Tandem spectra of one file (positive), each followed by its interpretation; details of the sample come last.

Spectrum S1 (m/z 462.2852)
(69.0700,25) <C5H9+>
(100.1121,76) <C6H14N+>
(105.0700,30) <C8H9+>
(119.0855,21) <C9H11+>
(144.1020,18) <C7H14NO2+>
(146.1176,75) <C7H16NO2+>
(161.1325,100) <C12H17+>
(168.1019,52) <C9H14NO2+>
(189.1275,28) <C13H17O+>
(194.0811,17) <C10H12NO3+>
(199.1118,25) <C14H15O+>
(212.0919,31) <C10H14NO4+>
(214.1074,17) <C10H16NO4+>
(243.1743,25) <C17H23O+>
(253.1588,19) <C18H21O+>
(261.1851,31) <C17H25O2+>
(271.1693,44) <C18H23O2+>
(299.1646,13) <C19H23O3+>
(410.2695,15)
(428.2794,55)
(444.2736,24) <C26H38NO5+>
(462.2810,28) <C26H40NO6+ precursor>
Result: The ion is C26H40NO6+. Confidence 1.00. Eluted at 456 s.

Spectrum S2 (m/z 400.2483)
(79.0542,9) <C6H7+>
(81.0699,14) <C6H9+>
(84.0444,15) <C4H6NO+>
(93.0699,10) <C7H9+>
(95.0856,10) <C7H11+>
(105.0699,24) <C8H9+>
(107.0856,19) <C8H11+>
(109.1012,8) <C8H13+>
(119.0856,10) <C9H11+>
(121.1013,9)
(145.1012,32) <C11H13+>
(152.0343,9) <C7H6NO3+>
(159.1169,15) <C12H15+>
(178.0864,18) <C10H12NO2+>
(182.0813,9) <C9H12NO3+>
(188.0555,13)
(196.0970,38) <C10H14NO3+>
(200.0919,8)
(201.1639,100) <C15H21+>
(202.1674,12)
(382.2373,22) <C24H32NO3+>
(400.2472,39) <C24H34NO4+ precursor>
Result: [M+H]+ of Altersetin (C24H33NO4); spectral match. CC=CC=CC1C=CC2CC(C)CCC2C1(C)C(O)=C1C(=O)C(C(C)O)N=C1O The spectrum does not separate it from CC=CC=CC1C=CC2CC(C)CCC2C1(C)C(=O)c1c(O)[nH]c(C(C)O)c1O. Eluted at 456 s.

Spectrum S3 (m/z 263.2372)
(67.0544,38) <C5H7+>
(69.0700,10) <C5H9+>
(81.0699,63) <C6H9+>
(83.0855,12) <C6H11+>
(93.0699,12) <C7H9+>
(95.0856,63) <C7H11+>
(107.0856,11) <C8H11+>
(109.1012,44) <C8H13+>
(121.1012,17)
(123.1168,24) <C9H15+>
(133.1012,14) <C10H13+>
(135.1169,11) <C10H15+>
(137.1326,11) <C10H17+>
(147.1169,10) <C11H15+>
(149.1325,11) <C11H17+>
(151.1481,9) <C11H19+>
(161.1325,12) <C12H17+>
(163.1481,10) <C12H19+>
(165.1639,10) <C12H21+>
(175.1482,9) <C13H19+>
(245.2265,39) <C18H29+>
(263.2370,100) <C18H31O+ precursor>
Result: The ion is C18H31O+. Confidence 1.00. Eluted at 456 s.

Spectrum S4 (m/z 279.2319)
(67.0544,66) <C5H7+>
(69.0700,14) <C5H9+>
(81.0699,100) <C6H9+>
(83.0855,14) <C6H11+>
(93.0700,8) <C7H9+>
(95.0856,97) <C7H11+>
(97.1012,11) <C7H13+>
(107.0856,9) <C8H11+>
(109.1012,74) <C8H13+>
(119.0857,6) <C9H11+>
(121.1013,11)
(123.1169,52) <C9H15+>
(135.1169,10) <C10H15+>
(137.1326,22) <C10H17+>
(147.1169,7) <C11H15+>
(149.1326,8) <C11H17+>
(151.1482,7) <C11H19+>
(161.1326,7) <C12H17+>
(245.2265,11)
(261.2213,7) <C18H29O+>
(263.2371,15)
(279.2318,69) <C18H31O2+ precursor>
Result: The ion is C18H31O2+. Class: Fatty Acyls. Confidence 1.00. Eluted at 459 s.

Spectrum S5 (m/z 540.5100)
(72.0808,2)
(102.0914,2)
(113.0961,4) <C7H13O+>
(123.1168,3)
(170.1539,96) <C10H20NO+>
(171.1573,5)
(184.1696,12) <C11H22NO+>
(283.2624,4)
(340.3209,9) <C21H42NO2+>
(354.3365,5) <C22H44NO2+>
(522.4999,2)
(523.4839,3)
(540.5096,100) <C32H66N3O3+ precursor>
Result: Tentative composition C32H66N3O3+. Confidence 0.61. Eluted at 461 s.

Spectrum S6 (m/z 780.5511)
(57.0702,5) <C4H9+>
(67.0544,5) <C5H7+>
(69.0700,3)
(71.0731,4)
(71.0856,6) <C5H11+>
(81.0699,9) <C6H9+>
(83.0855,4)
(85.1013,3)
(86.0964,47) <C5H12N+>
(95.0856,10) <C7H11+>
(109.1013,5) <C8H13+>
(123.1169,3)
(125.0000,3)
(146.9818,100) <C2H5NaO4P+>
(184.0734,70)
(188.0084,4)
(575.5034,11) <C37H67O4+>
(597.4854,36)
(598.4888,8)
(721.4767,24) <C39H71NaO8P+>
(722.4808,6)
(780.5509,29) <C42H80NNaO8P+ precursor>
Result: Ion C42H80NNaO8P+, likely [M+Na]+ of C42H80NO8P; structure open. Confidence 0.96. Eluted at 462 s.

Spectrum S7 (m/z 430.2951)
(119.0856,5) <C9H11+>
(161.1325,10) <C12H17+>
(163.1482,5) <C12H19+>
(170.1176,31) <C9H16NO2+>
(182.1177,39) <C10H16NO2+>
(196.0970,8) <C10H14NO3+>
(196.1336,8) <C11H18NO2+>
(213.1638,8) <C16H21+>
(214.1075,100) <C10H16NO4+>
(215.1110,7)
(217.1952,6) <C16H25+>
(224.1646,5) <C13H22NO2+>
(225.1640,7) <C17H21+>
(231.1746,6) <C16H23O+>
(243.1743,6) <C17H23O+>
(340.2271,11) <C22H30NO2+>
(358.2378,11) <C22H32NO3+>
(384.2903,7) <C25H38NO2+>
(394.2740,21) <C26H36NO2+>
(412.2848,69) <C26H38NO3+>
(413.2882,14)
(430.2951,26) <C26H40NO4+ precursor>
Result: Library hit: CCC(C)c1c(O)c(C(=O)C2C3C(C)CC(C)CC3C=CC2C2(C)OC2C)c(O)n1C; C26H39NO4; [M+H]+. Isomers are not excluded. Eluted at 462 s.

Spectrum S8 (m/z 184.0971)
(72.0808,2) <C4H10N+>
(81.0699,5) <C6H9+>
(83.0490,2) <C5H7O+>
(93.0699,3) <C7H9+>
(97.0648,4) <C6H9O+>
(111.0803,2) <C7H11O+>
(121.0648,3) <C8H9O+>
(121.1012,5)
(123.0441,2) <C7H7O2+>
(123.1169,2)
(124.0758,2) <C7H10NO+>
(125.0597,27) <C7H9O2+>
(139.0754,35) <C8H11O2+>
(141.0545,4) <C7H9O3+>
(142.0497,6) <C6H8NO3+>
(142.0862,4) <C7H12NO2+>
(157.0859,5) <C8H13O3+>
(165.0909,2)
(166.0860,10) <C9H12NO2+>
(167.0703,22) <C9H11O3+>
(167.1066,4)
(184.0967,100) <C9H14NO3+ precursor>
Result: Ion C9H14NO3+, likely [M+H]+ of C9H13NO3; structure open. Confidence 0.90. Eluted at 463 s.
Chance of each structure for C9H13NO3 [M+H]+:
- 3-Aipta, CC(=O)C1=C(O)C(C(C)C)NC1=O: 15%
- other: 85%

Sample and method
Organism or sample type: Alternaria
MS platform: Q Exactive
Extract: ethyl acetate
Method: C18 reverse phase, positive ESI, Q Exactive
Material: fungal culture extract
Time: 3 weeks
Dataset: Chemical and Genetic Fungal Diversity
Repository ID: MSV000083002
